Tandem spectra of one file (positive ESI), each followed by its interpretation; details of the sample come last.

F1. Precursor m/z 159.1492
mass=60.0812, height=15 C3H10N+ loss of C5H9NO; mass=72.0810, height=13 C4H10N+ loss of C4H9NO; mass=86.0601, height=10 C4H8NO+ loss of C4H11N; mass=86.0965, height=100 C5H12N+ loss of C3H7NO; mass=87.0998, height=6; mass=101.0598, height=15; mass=113.9638, height=9; mass=142.1228, height=87 C8H16NO+ loss of NH3; mass=143.1261, height=9; mass=159.1492, height=63 precursor
Which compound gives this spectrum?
C8H18N2O, seen as [M+H]+. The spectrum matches C3:0 Cadaverine, N(CCCCCN)C(=O)CC (MSI level 2). Alternative with the same formula: putrescine-C4:0 (CCCC(=O)NCCCCN). tR 20 s.

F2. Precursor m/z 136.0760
mass=55.0183, height=4 C3H3O+ loss of C5H7N; mass=73.0287, height=6; mass=91.0542, height=100 C7H7+ loss of CH3NO; mass=92.0576, height=7; mass=94.0399, height=4; mass=118.0652, height=4; mass=119.0494, height=59 C8H7O+ loss of NH3; mass=120.0527, height=6; mass=121.0650, height=25; mass=136.0760, height=93 precursor
Which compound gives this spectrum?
Composition C8H10NO+; not identified further. May be an in-source fragment. tR 20 s.

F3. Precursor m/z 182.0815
mass=91.0542, height=4 C7H7+ loss of C2H5NO3; mass=113.9638, height=14; mass=119.0493, height=21 C8H7O+ loss of CH5NO2; mass=123.0442, height=34 C7H7O2+ loss of C2H5NO; mass=136.0760, height=100 C8H10NO+ loss of CH2O2; mass=137.0793, height=9; mass=147.0443, height=20 C9H7O2+ loss of H2O + NH3; mass=165.0547, height=47 C9H9O3+ loss of NH3; mass=166.0581, height=5; mass=182.0815, height=8 precursor
Best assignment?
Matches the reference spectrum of Tyrosine. Formula C9H11NO3, ion [M+H]+, structure NC(Cc1ccc(O)cc1)C(=O)O. Isomers are not excluded. Class: Organic acids and derivatives > Carboxylic acids and derivatives. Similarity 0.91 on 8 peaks. tR 21 s.

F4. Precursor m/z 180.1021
mass=70.0654, height=6 C4H8N+; mass=111.9685, height=16; mass=121.0650, height=23 C8H9O+ loss of C2H5NO; mass=135.0920, height=4; mass=136.0761, height=14 C8H10NO+ loss of C2H4O; mass=150.0551, height=6 C8H8NO2+ loss of C2H6; mass=164.0706, height=4 C9H10NO2+ loss of CH4; mass=165.0548, height=6; mass=167.0440, height=7; mass=180.1022, height=100 precursor
What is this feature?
Composition C10H14NO2+; not identified further. tR 27 s.

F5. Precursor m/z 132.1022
mass=58.0656, height=10 C3H8N+ loss of C3H6O2; mass=59.0734, height=10; mass=72.0811, height=15 C4H10N+ loss of C2H4O2; mass=72.9374, height=21; mass=86.0965, height=100 C5H12N+ loss of CH2O2; mass=90.9477, height=8; mass=113.9639, height=18; mass=114.0915, height=19 C6H12NO+ loss of H2O; mass=122.0195, height=10; mass=132.1022, height=95 precursor
What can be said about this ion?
Ion C6H14NO2+, likely [M+H]+ of C6H13NO2; structure open. tR 30 s.
Structure candidates for C6H13NO2 [M+H]+, most likely first: Leucine, CC(C)CC(N)C(=O)O: 0.28; Isoleucine, CCC(C)C(N)C(=O)O: 0.12; Norleucine, CCCCC(N)C(=O)O: 0.05; something else: 0.55
